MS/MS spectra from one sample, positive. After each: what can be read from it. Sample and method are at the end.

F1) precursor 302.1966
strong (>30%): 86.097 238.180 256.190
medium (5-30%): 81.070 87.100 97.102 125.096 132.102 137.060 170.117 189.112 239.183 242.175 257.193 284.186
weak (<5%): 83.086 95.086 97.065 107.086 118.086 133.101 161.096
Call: C15H28NO5+; most likely C15H27NO5 as [M+H]+. No structure assigned. (p = 0.99). It comes off at 3.4 min.
Fragment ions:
  81.070: C6H9+
  86.097: C5H12N+
  97.102: C7H13+
  107.086: C8H11+ (C7H17NO5 lost)
  118.086: C5H12NO2+ (C10H16O3 lost)
  132.102: C6H14NO2+ (C9H14O3 lost)
  137.060: C8H9O2+ (C7H19NO3 lost)
  170.117: C9H16NO2+ (C6H12O3 lost)
  189.112: C9H17O4+ (C6H11NO lost)
  238.180: C14H24NO2+ (CH2O2 + H2O lost)
  242.175: C13H24NO3+ (C2H4O2 lost)
  256.190: C14H26NO3+ (CH2O2 lost)
  284.186: C15H26NO4+ (H2O lost)
Chance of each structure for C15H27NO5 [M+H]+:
  9-[[(1S)-1-carboxy-3-methylbutyl]amino]-9-oxononanoic acid, CC(C)CC(NC(=O)CCCCCCCC(=O)O)C(=O)O (in silico): 12%
  CCC(C)C(NC(=O)CCCCCCCC(=O)O)C(=O)O (in silico): 3%
  not listed: 85%

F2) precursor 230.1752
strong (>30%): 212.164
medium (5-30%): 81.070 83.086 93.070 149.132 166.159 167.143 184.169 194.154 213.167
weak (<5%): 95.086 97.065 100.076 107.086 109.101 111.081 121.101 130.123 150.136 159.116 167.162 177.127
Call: C12H24NO3+; most likely C12H23NO3 as [M+H]+. No structure assigned. (p = 0.98). It comes off at 3.4 min.
Fragment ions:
  81.070: C6H9+ (C6H15NO3 lost)
  83.086: C6H11+ (C6H13NO3 lost)
  93.070: C7H9+ (C5H15NO3 lost)
  107.086: C8H11+ (C4H13NO3 lost)
  149.132: C11H17+ (CH7NO3 lost)
  166.159: C11H20N+ (CH2O2 + H2O lost)
  167.143: C11H19O+ (CH5NO2 lost)
  184.169: C11H22NO+ (CH2O2 lost)
  194.154: C12H20NO+ (2 H2O lost)
  212.164: C12H22NO2+ (H2O lost)
Chance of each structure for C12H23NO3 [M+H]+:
  12-amino-12-oxododecanoic acid, NC(=O)CCCCCCCCCCC(=O)O (in silico): 21%
  not listed: 79%

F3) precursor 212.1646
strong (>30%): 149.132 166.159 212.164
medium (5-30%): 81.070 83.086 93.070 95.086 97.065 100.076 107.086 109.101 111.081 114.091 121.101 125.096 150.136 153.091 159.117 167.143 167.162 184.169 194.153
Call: Composition C12H22NO2+; not identified further. (p = 1.00) Co-elutes with F2, which gives this ion as a fragment: possibly formed in the source. It comes off at 3.4 min.
Fragment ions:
  81.070: C6H9+ (C6H13NO2 lost)
  83.086: C6H11+ (C6H11NO2 lost)
  93.070: C7H9+ (C5H13NO2 lost)
  95.086: C7H11+ (C5H11NO2 lost)
  97.065: C6H9O+ (C6H13NO lost)
  100.076: C5H10NO+ (C7H12O lost)
  107.086: C8H11+ (C4H11NO2 lost)
  109.101: C8H13+ (C4H9NO2 lost)
  111.081: C7H11O+ (C5H11NO lost)
  114.091: C6H12NO+ (C6H10O lost)
  121.101: C9H13+ (C3H9NO2 lost)
  149.132: C11H17+ (CH5NO2 lost)
  153.091: C9H13O2+ (C3H9N lost)
  159.117: C12H15+ (2 H2O + NH3 lost)
  166.159: C11H20N+ (CH2O2 lost)
  167.143: C11H19O+ (CH3NO lost)
  184.169: C11H22NO+ (CO lost)
  194.153: C12H20NO+ (H2O lost)
  212.164: precursor

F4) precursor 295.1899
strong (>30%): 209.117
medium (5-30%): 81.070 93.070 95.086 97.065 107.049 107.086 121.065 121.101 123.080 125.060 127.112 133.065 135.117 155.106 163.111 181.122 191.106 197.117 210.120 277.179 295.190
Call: Composition C17H27O4+; not identified further. (p = 1.00). It comes off at 3.4 min.
Fragment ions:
  81.070: C6H9+
  93.070: C7H9+
  95.086: C7H11+
  97.065: C6H9O+ (C11H18O3 lost)
  107.049: C7H7O+ (C10H20O3 lost)
  107.086: C8H11+ (C9H16O4 lost)
  121.065: C8H9O+ (C9H18O3 lost)
  121.101: C9H13+ (C8H14O4 lost)
  125.060: C7H9O2+ (C10H18O2 lost)
  127.112: C8H15O+ (C9H12O3 lost)
  133.065: C9H9O+ (C8H18O3 lost)
  135.117: C10H15+ (C7H12O4 lost)
  155.106: C9H15O2+ (C8H12O2 lost)
  163.111: C11H15O+ (C6H12O3 lost)
  181.122: C11H17O2+ (C6H10O2 lost)
  191.106: C12H15O2+ (C5H12O2 lost)
  197.117: C11H17O3+ (C6H10O lost)
  209.117: C12H17O3+ (C5H10O lost)
  277.179: C17H25O3+ (H2O lost)
  295.190: precursor

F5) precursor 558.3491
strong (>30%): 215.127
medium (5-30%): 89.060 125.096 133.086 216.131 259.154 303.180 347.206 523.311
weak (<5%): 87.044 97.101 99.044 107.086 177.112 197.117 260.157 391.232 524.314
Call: C25H52NO12+; most likely C25H48O12 as [M+NH4]+. No structure assigned. (p = 0.98). It comes off at 3.4 min.
Fragment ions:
  89.060: C4H9O2+
  97.101: C7H13+
  215.127: C11H19O4+
  259.154: C13H23O5+
  303.180: C15H27O6+
  523.311: C25H47O11+ (H2O + NH3 lost)
Chance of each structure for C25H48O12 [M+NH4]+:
  O=C(O)CCCCCCCC(=O)OCCOCCOCCOCCOCCOCCOCCOCCO (in silico): 13%
  O=C(CCCCCCCC(=O)OCCOCCOCCOCCO)OCCOCCOCCOCCO (in silico): 9%
  not listed: 78%

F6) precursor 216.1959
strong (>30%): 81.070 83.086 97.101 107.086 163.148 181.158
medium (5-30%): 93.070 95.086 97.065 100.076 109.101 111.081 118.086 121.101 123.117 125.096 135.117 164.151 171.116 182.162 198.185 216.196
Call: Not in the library, but it fragments like 3-hydroxylauric acid (CCCCCCCCCC(O)CC(=O)O) offset by -0.9840 = +HN -O. Formula C12H25NO2, [M+H]+. Most simply O replaced by NH (such as acid to amide), position undetermined. It comes off at 3.5 min.
Fragment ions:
  81.070: C6H9+ (C6H17NO2 lost)
  83.086: C6H11+ (C6H15NO2 lost)
  93.070: C7H9+ (C5H17NO2 lost)
  95.086: C7H11+ (C5H15NO2 lost)
  97.065: C6H9O+ (C6H17NO lost)
  97.101: C7H13+ (C5H13NO2 lost)
  100.076: C5H10NO+ (C7H16O lost)
  107.086: C8H11+ (C4H15NO2 lost)
  109.101: C8H13+ (C4H13NO2 lost)
  111.081: C7H11O+ (C5H15NO lost)
  121.101: C9H13+ (C3H13NO2 lost)
  123.117: C9H15+ (C3H11NO2 lost)
  135.117: C10H15+ (C2H11NO2 lost)
  163.148: C12H19+ (2 H2O + NH3 lost)
  181.158: C12H21O+ (H2O + NH3 lost)
  198.185: C12H24NO+ (H2O lost)
  216.196: precursor

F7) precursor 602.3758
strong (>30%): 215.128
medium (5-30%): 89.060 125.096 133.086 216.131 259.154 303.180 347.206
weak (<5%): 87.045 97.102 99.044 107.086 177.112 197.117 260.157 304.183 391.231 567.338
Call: C27H56NO13+; most likely C27H52O13 as [M+NH4]+. No structure assigned. (p = 0.98). It comes off at 3.5 min.
Fragment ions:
  87.045: C4H7O2+
  89.060: C4H9O2+
  97.102: C7H13+
  215.128: C11H19O4+
  259.154: C13H23O5+
  303.180: C15H27O6+
  567.338: C27H51O12+ (H2O + NH3 lost)
Chance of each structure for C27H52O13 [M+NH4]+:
  O=C(O)CCCCCCCC(=O)OCCOCCOCCOCCOCCOCCOCCOCCOCCO (in silico): 15%
  O=C(CCCCCCCC(=O)OCCOCCOCCOCCOCCO)OCCOCCOCCOCCO (in silico): 7%
  not listed: 78%

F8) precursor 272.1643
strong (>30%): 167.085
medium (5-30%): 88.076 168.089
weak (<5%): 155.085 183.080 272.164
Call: Neutral formula C17H21NO2 ([M+H]+); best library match Diphenhydramine-N-oxide, SMILES c1ccccc1C(OCC[N+](C)(C)[O-])c1ccccc1. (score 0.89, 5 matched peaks). It comes off at 3.5 min.
Fragment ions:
  88.076: C4H10NO+ from *CC[N+](C)(C)[O-]
  155.085: C12H11+ (C5H11NO2 lost)
  167.085: C13H11+ from *C(c1ccccc1)c1ccccc1
  272.164: precursor

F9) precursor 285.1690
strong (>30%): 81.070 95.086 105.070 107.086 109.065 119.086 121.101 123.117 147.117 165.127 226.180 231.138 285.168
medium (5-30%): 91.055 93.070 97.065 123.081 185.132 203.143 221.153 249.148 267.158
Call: C15H25O5+; most likely C15H24O5 as [M+H]+. No structure assigned. (p = 0.91). It comes off at 3.5 min.
Fragment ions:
  81.070: C6H9+
  91.055: C7H7+ (C8H18O5 lost)
  93.070: C7H9+ (C8H16O5 lost)
  95.086: C7H11+ (C8H14O5 lost)
  97.065: C6H9O+ (C9H16O4 lost)
  105.070: C8H9+ (C7H16O5 lost)
  107.086: C8H11+ (C7H14O5 lost)
  109.065: C7H9O+ (C8H16O4 lost)
  119.086: C9H11+ (C6H14O5 lost)
  121.101: C9H13+ (C6H12O5 lost)
  123.117: C9H15+ (C6H10O5 lost)
  147.117: C11H15+ (C4H10O5 lost)
  165.127: C11H17O+ (C4H8O4 lost)
  185.132: C14H17+ (CH8O5 lost)
  203.143: C14H19O+ (CH6O4 lost)
  221.153: C14H21O2+ (CH2O2 + H2O lost)
  231.138: C15H19O2+ (3 H2O lost)
  285.168: precursor

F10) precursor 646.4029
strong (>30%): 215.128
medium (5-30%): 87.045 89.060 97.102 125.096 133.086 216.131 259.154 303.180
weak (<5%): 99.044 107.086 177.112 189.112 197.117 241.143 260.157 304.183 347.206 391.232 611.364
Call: C29H60NO14+; most likely C29H56O14 as [M+NH4]+. No structure assigned. (p = 0.98). It comes off at 3.5 min.
Fragment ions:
  87.045: C4H7O2+
  89.060: C4H9O2+
  97.102: C7H13+
  177.112: C8H17O4+
  215.128: C11H19O4+
  259.154: C13H23O5+
  303.180: C15H27O6+
  347.206: C17H31O7+
Chance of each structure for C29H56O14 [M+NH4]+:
  O=C(O)CCCCCCCC(=O)OCCOCCOCCOCCOCCOCCOCCOCCOCCOCCO (in silico): 16%
  not listed: 84%

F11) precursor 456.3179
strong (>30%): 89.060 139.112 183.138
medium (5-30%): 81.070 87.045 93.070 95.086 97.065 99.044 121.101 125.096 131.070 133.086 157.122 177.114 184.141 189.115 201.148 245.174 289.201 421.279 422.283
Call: C21H46NO9+; most likely C21H42O9 as [M+NH4]+. No structure assigned. (p = 0.97). It comes off at 3.5 min.
Fragment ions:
  81.070: C6H9+
  87.045: C4H7O2+
  89.060: C4H9O2+
  93.070: C7H9+
  95.086: C7H11+
  97.065: C6H9O+
  99.044: C5H7O2+
  121.101: C9H13+
  131.070: C6H11O3+
  139.112: C9H15O+
  157.122: C9H17O2+
  183.138: C11H19O2+
  201.148: C11H21O3+
  245.174: C13H25O4+
  421.279: C21H41O8+ (H2O + NH3 lost)

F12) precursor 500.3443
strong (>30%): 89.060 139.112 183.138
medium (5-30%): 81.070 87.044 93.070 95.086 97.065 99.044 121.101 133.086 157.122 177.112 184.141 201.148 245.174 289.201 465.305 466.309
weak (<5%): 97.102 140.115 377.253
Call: C23H50NO10+; most likely C23H46O10 as [M+NH4]+. No structure assigned. (p = 0.98). It comes off at 3.6 min.
Fragment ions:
  81.070: C6H9+
  87.044: C4H7O2+
  89.060: C4H9O2+
  93.070: C7H9+
  95.086: C7H11+
  97.065: C6H9O+
  97.102: C7H13+
  99.044: C5H7O2+
  121.101: C9H13+
  139.112: C9H15O+
  157.122: C9H17O2+
  177.112: C8H17O4+
  183.138: C11H19O2+
  201.148: C11H21O3+
  245.174: C13H25O4+
  465.305: C23H45O9+ (H2O + NH3 lost)

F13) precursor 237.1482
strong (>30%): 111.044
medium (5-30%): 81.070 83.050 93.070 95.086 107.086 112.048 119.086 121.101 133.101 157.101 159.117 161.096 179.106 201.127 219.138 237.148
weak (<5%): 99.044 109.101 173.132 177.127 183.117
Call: Level 3: related to the [M+H]+ ion of 7-methylidene-10-oxo-4-propan-2-ylundec-5-enoic acid, C=C(C=CC(CCC(=O)O)C(C)C)CCC(C)=O, with -CH4 (-16.0313 Da). So [M+H]+ of C14H20O3. The scaffold is a hypothesis. It comes off at 3.6 min.
Fragment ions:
  81.070: C6H9+ (C8H12O3 lost)
  93.070: C7H9+ (C7H12O3 lost)
  95.086: C7H11+ (C7H10O3 lost)
  99.044: C5H7O2+ (C9H14O lost)
  107.086: C8H11+ (C6H10O3 lost)
  109.101: C8H13+ (C6H8O3 lost)
  111.044: C6H7O2+ (C8H14O lost)
  119.086: C9H11+ (C5H10O3 lost)
  121.101: C9H13+ (C5H8O3 lost)
  157.101: C12H13+ (C2H8O3 lost)
  159.117: C12H15+ (C2H6O3 lost)
  161.096: C11H13O+ (C3H8O2 lost)
  173.132: C13H17+ (CH2O2 + H2O lost)
  177.127: C12H17O+ (C2H4O2 lost)
  179.106: C11H15O2+ (C3H6O lost)
  183.117: C14H15+ (3 H2O lost)
  201.127: C14H17O+ (2 H2O lost)
  219.138: C14H19O2+ (H2O lost)
  237.148: precursor

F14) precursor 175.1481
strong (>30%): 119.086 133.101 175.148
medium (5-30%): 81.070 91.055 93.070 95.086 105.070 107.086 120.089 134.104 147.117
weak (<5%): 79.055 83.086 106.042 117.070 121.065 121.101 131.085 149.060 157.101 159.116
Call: Composition C13H19+; not identified further. (p = 1.00). It comes off at 3.6 min.
Fragment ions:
  81.070: C6H9+ (C7H10 lost)
  83.086: C6H11+ (C7H8 lost)
  91.055: C7H7+ (C6H12 lost)
  93.070: C7H9+ (C6H10 lost)
  95.086: C7H11+ (C6H8 lost)
  105.070: C8H9+ (C5H10 lost)
  107.086: C8H11+ (C5H8 lost)
  119.086: C9H11+ (C4H8 lost)
  131.085: C10H11+ (C3H8 lost)
  147.117: C11H15+ (C2H4 lost)
  175.148: precursor
Chance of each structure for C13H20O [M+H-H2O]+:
  2,5,5-trimethyl-1,3,6,7-tetrahydronaphthalen-2-ol, CC1(O)CC=C2C(=CCCC2(C)C)C1: 12%
  CC1=CC2=CC(O)CC(C)(C)C2CC1 (in silico): 3%
  not listed: 85%

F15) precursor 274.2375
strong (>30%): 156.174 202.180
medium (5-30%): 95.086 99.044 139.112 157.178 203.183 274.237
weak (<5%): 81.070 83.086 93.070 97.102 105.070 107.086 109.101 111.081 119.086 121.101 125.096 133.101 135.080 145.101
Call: C15H32NO3+; most likely C15H31NO3 as [M+H]+. No structure assigned. (p = 0.97). It comes off at 3.6 min.
Fragment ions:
  81.070: C6H9+ (C9H23NO3 lost)
  83.086: C6H11+ (C9H21NO3 lost)
  95.086: C7H11+ (C8H21NO3 lost)
  99.044: C5H7O2+ (C10H25NO lost)
  121.101: C9H13+ (C6H19NO3 lost)
  139.112: C9H15O+ (C6H17NO2 lost)
  156.174: C10H22N+ (C5H10O3 lost)
  202.180: C11H24NO2+ (C4H8O lost)
  274.237: precursor

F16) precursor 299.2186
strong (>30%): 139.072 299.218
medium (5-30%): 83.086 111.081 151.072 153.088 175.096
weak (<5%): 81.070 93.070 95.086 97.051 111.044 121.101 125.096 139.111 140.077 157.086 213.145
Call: C13H27N6O2+; most likely C13H26N6O2 as [M+H]+. No structure assigned. (p = 0.93). It comes off at 3.6 min.
Fragment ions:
  83.086: C6H11+
  111.081: C7H11O+ (C6H16N6O lost)
  299.218: precursor
Chance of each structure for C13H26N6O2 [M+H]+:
  2-N,4-N-bis(butoxymethyl)-1,3,5-triazine-2,4,6-triamine, CCCCOCNc1nc(N)nc(NCOCCCC)n1: 42%
  2-N,2-N-bis(butoxymethyl)-1,3,5-triazine-2,4,6-triamine, CCCCOCN(COCCCC)c1nc(N)nc(N)n1: 22%
  not listed: 36%

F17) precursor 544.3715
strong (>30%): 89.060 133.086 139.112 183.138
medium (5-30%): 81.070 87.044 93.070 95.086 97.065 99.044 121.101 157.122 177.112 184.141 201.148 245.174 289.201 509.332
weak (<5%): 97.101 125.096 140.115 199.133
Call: C25H54NO11+; most likely C25H50O11 as [M+NH4]+. No structure assigned. (p = 0.98). It comes off at 3.6 min.
Fragment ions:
  81.070: C6H9+
  87.044: C4H7O2+
  89.060: C4H9O2+
  93.070: C7H9+
  95.086: C7H11+
  97.065: C6H9O+
  97.101: C7H13+
  99.044: C5H7O2+
  121.101: C9H13+
  139.112: C9H15O+
  157.122: C9H17O2+
  177.112: C8H17O4+
  183.138: C11H19O2+
  199.133: C11H19O3+
  201.148: C11H21O3+
  245.174: C13H25O4+
  289.201: C15H29O5+
  509.332: C25H49O10+ (H2O + NH3 lost)

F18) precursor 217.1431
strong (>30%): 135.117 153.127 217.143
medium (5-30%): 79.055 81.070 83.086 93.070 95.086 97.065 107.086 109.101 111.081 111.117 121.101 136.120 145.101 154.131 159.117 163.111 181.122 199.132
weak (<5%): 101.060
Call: Composition C11H21O4+; not identified further. (p = 1.00). It comes off at 3.6 min.
Fragment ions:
  79.055: C6H7+ (C5H14O4 lost)
  81.070: C6H9+ (C5H12O4 lost)
  83.086: C6H11+ (C5H10O4 lost)
  93.070: C7H9+ (C4H12O4 lost)
  95.086: C7H11+ (C4H10O4 lost)
  97.065: C6H9O+ (C5H12O3 lost)
  101.060: C5H9O2+ (C6H12O2 lost)
  107.086: C8H11+ (C3H10O4 lost)
  109.101: C8H13+ (C3H8O4 lost)
  111.081: C7H11O+ (C4H10O3 lost)
  111.117: C8H15+ (C3H6O4 lost)
  121.101: C9H13+ (C2H8O4 lost)
  135.117: C10H15+ (CH6O4 lost)
  145.101: C11H13+ (H8O4 lost)
  153.127: C10H17O+ (CH2O2 + H2O lost)
  163.111: C11H15O+ (3 H2O lost)
  181.122: C11H17O2+ (2 H2O lost)
  217.143: precursor

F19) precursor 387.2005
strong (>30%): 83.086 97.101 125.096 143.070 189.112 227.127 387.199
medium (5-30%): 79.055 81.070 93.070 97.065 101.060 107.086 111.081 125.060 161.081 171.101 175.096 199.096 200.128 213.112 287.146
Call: Unknown. It comes off at 3.6 min.

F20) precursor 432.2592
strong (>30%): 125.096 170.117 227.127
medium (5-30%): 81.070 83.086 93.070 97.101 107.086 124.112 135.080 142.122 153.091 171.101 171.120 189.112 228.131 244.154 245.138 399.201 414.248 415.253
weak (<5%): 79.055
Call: C21H38NO8+; most likely C21H37NO8 as [M+H]+. No structure assigned. (p = 0.93). It comes off at 3.6 min.
Fragment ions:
  79.055: C6H7+
  81.070: C6H9+
  83.086: C6H11+
  93.070: C7H9+
  97.101: C7H13+
  107.086: C8H11+
  124.112: C8H14N+
  135.080: C9H11O+
  142.122: C8H16NO+
  153.091: C9H13O2+
  170.117: C9H16NO2+
  171.101: C9H15O3+
  189.112: C9H17O4+
  227.127: C12H19O4+
  244.154: C12H22NO4+ (C9H16O4 lost)
  414.248: C21H36NO7+ (H2O lost)

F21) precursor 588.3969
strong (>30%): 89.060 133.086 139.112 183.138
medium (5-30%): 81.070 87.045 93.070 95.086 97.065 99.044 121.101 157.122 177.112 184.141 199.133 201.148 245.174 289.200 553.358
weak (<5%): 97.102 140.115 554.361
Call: C27H58NO12+; most likely C27H54O12 as [M+NH4]+. No structure assigned. (p = 0.98). It comes off at 3.6 min.
Fragment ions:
  81.070: C6H9+
  87.045: C4H7O2+
  89.060: C4H9O2+
  93.070: C7H9+
  95.086: C7H11+
  97.065: C6H9O+
  97.102: C7H13+
  99.044: C5H7O2+
  121.101: C9H13+
  139.112: C9H15O+
  157.122: C9H17O2+
  177.112: C8H17O4+
  183.138: C11H19O2+
  199.133: C11H19O3+
  201.148: C11H21O3+
  245.174: C13H25O4+
  289.200: C15H29O5+
  553.358: C27H53O11+ (H2O + NH3 lost)

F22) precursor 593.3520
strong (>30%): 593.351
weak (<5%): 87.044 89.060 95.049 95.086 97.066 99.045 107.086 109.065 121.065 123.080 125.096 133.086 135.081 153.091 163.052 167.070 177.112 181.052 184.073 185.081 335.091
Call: C27H54NaO12+; most likely C27H54O12 as [M+Na]+. No structure assigned. Another ion of the same compound would help confirm this. (p = 0.90). It comes off at 3.6 min.
Fragment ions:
  87.044: C4H7O2+
  89.060: C4H9O2+
  95.049: C6H7O+
  95.086: C7H11+
  107.086: C8H11+
  109.065: C7H9O+
  121.065: C8H9O+
  135.081: C9H11O+
  153.091: C9H13O2+
  167.070: C9H11O3+
  177.112: C8H17O4+
  184.073: C9H12O4+•
  185.081: C9H13O4+
  593.351: precursor

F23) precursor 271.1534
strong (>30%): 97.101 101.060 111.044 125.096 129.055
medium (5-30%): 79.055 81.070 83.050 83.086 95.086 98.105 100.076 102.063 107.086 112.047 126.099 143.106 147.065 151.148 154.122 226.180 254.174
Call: Composition C14H23O5+; not identified further. (p = 1.00). It comes off at 3.6 min.
Fragment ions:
  79.055: C6H7+ (C8H16O5 lost)
  81.070: C6H9+ (C8H14O5 lost)
  83.050: C5H7O+ (C9H16O4 lost)
  83.086: C6H11+ (C8H12O5 lost)
  95.086: C7H11+ (C7H12O5 lost)
  97.101: C7H13+ (C7H10O5 lost)
  101.060: C5H9O2+ (C9H14O3 lost)
  107.086: C8H11+ (C6H12O5 lost)
  111.044: C6H7O2+ (C8H16O3 lost)
  129.055: C6H9O3+ (C8H14O2 lost)
  143.106: C8H15O2+ (C6H8O3 lost)
  147.065: C6H11O4+ (C8H12O lost)
  151.148: C11H19+ (C3H4O5 lost)

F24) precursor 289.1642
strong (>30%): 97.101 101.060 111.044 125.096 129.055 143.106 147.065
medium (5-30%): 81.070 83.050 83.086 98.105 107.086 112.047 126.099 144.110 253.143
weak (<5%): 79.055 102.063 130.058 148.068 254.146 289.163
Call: Composition C14H25O6+; not identified further. (p = 0.99). It comes off at 3.6 min.
Fragment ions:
  81.070: C6H9+
  83.050: C5H7O+
  83.086: C6H11+
  97.101: C7H13+ (C7H12O6 lost)
  101.060: C5H9O2+ (C9H16O4 lost)
  107.086: C8H11+ (C6H14O6 lost)
  111.044: C6H7O2+ (C8H18O4 lost)
  129.055: C6H9O3+ (C8H16O3 lost)
  143.106: C8H15O2+ (C6H10O4 lost)
  147.065: C6H11O4+ (C8H14O2 lost)
  253.143: C14H21O4+ (2 H2O lost)
  289.163: precursor

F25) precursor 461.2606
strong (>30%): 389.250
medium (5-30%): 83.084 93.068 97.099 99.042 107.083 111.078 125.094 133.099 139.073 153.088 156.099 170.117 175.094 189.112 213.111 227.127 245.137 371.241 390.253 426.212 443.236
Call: No confident match or formula. It comes off at 3.6 min.

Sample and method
Source given for the study: environmental samples
MS platform: Q Exactive
Sample: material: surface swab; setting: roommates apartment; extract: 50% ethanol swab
Study: MS Human Habitat Group 4
Accession: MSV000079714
